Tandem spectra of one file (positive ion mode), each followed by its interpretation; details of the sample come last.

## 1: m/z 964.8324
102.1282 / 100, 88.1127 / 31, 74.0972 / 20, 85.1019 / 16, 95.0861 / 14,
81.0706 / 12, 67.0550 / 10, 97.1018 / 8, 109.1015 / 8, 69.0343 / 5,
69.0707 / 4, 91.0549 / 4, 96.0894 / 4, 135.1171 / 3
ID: Ion formula C62H110NO6+; adduct and structure open. RT = 27.9 min Collision energy 30.
Assigned peaks: 109.1015 = C8H13+; 97.1018 = C7H13+; 95.0861 = C7H11+; 85.1019 = C6H13+; 81.0706 = C6H9+; 69.0707 = C5H9+; 69.0343 = C4H5O+; 67.0550 = C5H7+

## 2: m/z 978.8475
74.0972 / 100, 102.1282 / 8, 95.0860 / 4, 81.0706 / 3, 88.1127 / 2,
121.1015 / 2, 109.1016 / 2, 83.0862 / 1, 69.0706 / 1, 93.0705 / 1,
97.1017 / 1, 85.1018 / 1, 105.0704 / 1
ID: Ion formula C63H112NO6+; adduct and structure open. Class: Glycerolipids. RT = 27.9 min Collision energy 30.

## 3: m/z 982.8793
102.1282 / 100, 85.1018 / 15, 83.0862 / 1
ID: Ion formula C63H116NO6+; adduct and structure open. RT = 27.8 min Collision energy 30.
Assigned peaks: 85.1018 = C6H13+

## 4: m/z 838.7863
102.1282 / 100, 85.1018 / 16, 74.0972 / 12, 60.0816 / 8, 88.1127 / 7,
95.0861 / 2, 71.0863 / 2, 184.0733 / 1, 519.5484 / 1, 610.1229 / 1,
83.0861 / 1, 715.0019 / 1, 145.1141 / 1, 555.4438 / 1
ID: Ion formula C52H104NO6+; adduct and structure open. RT = 27.7 min Collision energy 30.
Assigned peaks: 85.1018 = C6H13+

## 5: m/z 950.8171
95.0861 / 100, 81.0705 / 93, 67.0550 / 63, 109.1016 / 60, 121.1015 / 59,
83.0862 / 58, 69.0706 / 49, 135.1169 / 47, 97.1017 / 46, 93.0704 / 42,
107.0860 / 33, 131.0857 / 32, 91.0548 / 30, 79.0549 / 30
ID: [M+NH4]+ of TG 58:7, C61H104O6 (rule-based lipid annotation). RT = 28.0 min Collision energy 30.
Assigned peaks: 135.1169 = C10H15+; 131.0857 = C10H11+; 121.1015 = C9H13+; 109.1016 = C8H13+; 107.0860 = C8H11+; 97.1017 = C7H13+; 95.0861 = C7H11+; 93.0704 = C7H9+; 91.0548 = C7H7+; 83.0862 = C6H11+; 81.0705 = C6H9+; 79.0549 = C6H7+; 69.0706 = C5H9+; 67.0550 = C5H7+

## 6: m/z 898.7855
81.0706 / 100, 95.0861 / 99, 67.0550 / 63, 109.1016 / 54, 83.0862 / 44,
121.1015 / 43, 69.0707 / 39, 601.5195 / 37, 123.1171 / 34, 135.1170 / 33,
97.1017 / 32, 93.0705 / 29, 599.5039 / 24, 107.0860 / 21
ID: Ion C57H104NO6+, likely [M+NH4]+ of C57H100O6; structure open. RT = 27.8 min Collision energy 30.
Assigned peaks: 601.5195 = C39H69O4+; 599.5039 = C39H67O4+; 135.1170 = C10H15+; 123.1171 = C9H15+; 121.1015 = C9H13+; 109.1016 = C8H13+; 107.0860 = C8H11+; 97.1017 = C7H13+; 95.0861 = C7H11+; 93.0705 = C7H9+; 83.0862 = C6H11+; 81.0706 = C6H9+; 69.0707 = C5H9+; 67.0550 = C5H7+

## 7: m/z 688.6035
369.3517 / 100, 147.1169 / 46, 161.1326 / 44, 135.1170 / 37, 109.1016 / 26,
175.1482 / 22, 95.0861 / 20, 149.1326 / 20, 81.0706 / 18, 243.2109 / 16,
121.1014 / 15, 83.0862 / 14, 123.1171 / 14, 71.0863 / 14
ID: Lipid: CE 20:5 (C47H74O2, [M+NH4]+). The chain is known only by its carbons and double bonds. RT = 27.9 min Collision energy 30.
Assigned peaks: 369.3517 = C27H45+; 243.2109 = C18H27+; 175.1482 = C13H19+; 161.1326 = C12H17+; 149.1326 = C11H17+; 147.1169 = C11H15+; 135.1170 = C10H15+; 123.1171 = C9H15+; 121.1014 = C9H13+; 109.1016 = C8H13+; 95.0861 = C7H11+; 83.0862 = C6H11+; 81.0706 = C6H9+; 71.0863 = C5H11+

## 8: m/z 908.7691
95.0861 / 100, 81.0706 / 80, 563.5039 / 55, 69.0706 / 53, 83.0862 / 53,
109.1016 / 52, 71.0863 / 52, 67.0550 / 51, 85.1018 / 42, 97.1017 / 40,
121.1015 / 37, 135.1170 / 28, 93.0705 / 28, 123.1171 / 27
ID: Ion formula C58H102NO6+; adduct and structure open. Class: Glycerolipids. RT = 27.7 min Collision energy 30.
Assigned peaks: 563.5039 = C36H67O4+; 135.1170 = C10H15+; 123.1171 = C9H15+; 121.1015 = C9H13+; 109.1016 = C8H13+; 97.1017 = C7H13+; 95.0861 = C7H11+; 93.0705 = C7H9+; 85.1018 = C6H13+; 83.0862 = C6H11+; 81.0706 = C6H9+; 71.0863 = C5H11+; 69.0706 = C5H9+; 67.0550 = C5H7+

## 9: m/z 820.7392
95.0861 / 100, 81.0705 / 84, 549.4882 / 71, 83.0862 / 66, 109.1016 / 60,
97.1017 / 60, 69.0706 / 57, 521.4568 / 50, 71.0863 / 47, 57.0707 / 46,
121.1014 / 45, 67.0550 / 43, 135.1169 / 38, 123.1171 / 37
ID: Lipid: TG 48:2 (C51H94O6, [M+NH4]+). RT = 27.7 min Collision energy 30.
Assigned peaks: 549.4882 = C35H65O4+; 521.4568 = C33H61O4+; 135.1169 = C10H15+; 123.1171 = C9H15+; 121.1014 = C9H13+; 109.1016 = C8H13+; 97.1017 = C7H13+; 95.0861 = C7H11+; 83.0862 = C6H11+; 81.0705 = C6H9+; 71.0863 = C5H11+; 69.0706 = C5H9+; 67.0550 = C5H7+; 57.0707 = C4H9+

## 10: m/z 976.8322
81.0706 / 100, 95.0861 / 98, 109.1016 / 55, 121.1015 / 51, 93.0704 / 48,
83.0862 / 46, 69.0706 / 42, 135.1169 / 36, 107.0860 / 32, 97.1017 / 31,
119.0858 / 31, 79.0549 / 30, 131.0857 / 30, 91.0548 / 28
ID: Ion C63H110NO6+, likely [M+NH4]+ of C63H106O6; structure open. RT = 28.0 min Collision energy 30.
Assigned peaks: 135.1169 = C10H15+; 131.0857 = C10H11+; 121.1015 = C9H13+; 119.0858 = C9H11+; 109.1016 = C8H13+; 107.0860 = C8H11+; 97.1017 = C7H13+; 95.0861 = C7H11+; 93.0704 = C7H9+; 91.0548 = C7H7+; 83.0862 = C6H11+; 81.0706 = C6H9+; 79.0549 = C6H7+; 69.0706 = C5H9+

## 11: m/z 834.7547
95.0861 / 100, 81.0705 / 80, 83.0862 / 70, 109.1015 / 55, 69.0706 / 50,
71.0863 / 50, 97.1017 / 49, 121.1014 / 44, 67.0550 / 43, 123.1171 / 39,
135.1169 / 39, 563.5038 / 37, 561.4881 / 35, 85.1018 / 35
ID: triacylglycerol; TG 49:2; C52H96O6; [M+NH4]+. RT = 28.0 min Collision energy 30.
Assigned peaks: 563.5038 = C36H67O4+; 561.4881 = C36H65O4+; 135.1169 = C10H15+; 123.1171 = C9H15+; 121.1014 = C9H13+; 109.1015 = C8H13+; 97.1017 = C7H13+; 95.0861 = C7H11+; 85.1018 = C6H13+; 83.0862 = C6H11+; 81.0705 = C6H9+; 71.0863 = C5H11+; 69.0706 = C5H9+; 67.0550 = C5H7+

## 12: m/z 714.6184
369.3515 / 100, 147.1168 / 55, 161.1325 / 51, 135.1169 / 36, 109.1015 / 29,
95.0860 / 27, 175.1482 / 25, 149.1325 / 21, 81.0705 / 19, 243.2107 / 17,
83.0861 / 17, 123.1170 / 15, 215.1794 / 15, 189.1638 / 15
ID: cholesteryl ester; CE 22:6; C49H76O2; [M+NH4]+. RT = 28.0 min Collision energy 30.
Assigned peaks: 369.3515 = C27H45+; 243.2107 = C18H27+; 215.1794 = C16H23+; 189.1638 = C14H21+; 175.1482 = C13H19+; 161.1325 = C12H17+; 149.1325 = C11H17+; 147.1168 = C11H15+; 135.1169 = C10H15+; 123.1170 = C9H15+; 109.1015 = C8H13+; 95.0860 = C7H11+; 83.0861 = C6H11+; 81.0705 = C6H9+

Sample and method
Species: Homo sapiens
Instrument: Thermo Q Exactive Orbitrap
Strain: MiaPaCa-2
Extract: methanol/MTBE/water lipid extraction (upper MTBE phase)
Material: pancreatic cancer cells
This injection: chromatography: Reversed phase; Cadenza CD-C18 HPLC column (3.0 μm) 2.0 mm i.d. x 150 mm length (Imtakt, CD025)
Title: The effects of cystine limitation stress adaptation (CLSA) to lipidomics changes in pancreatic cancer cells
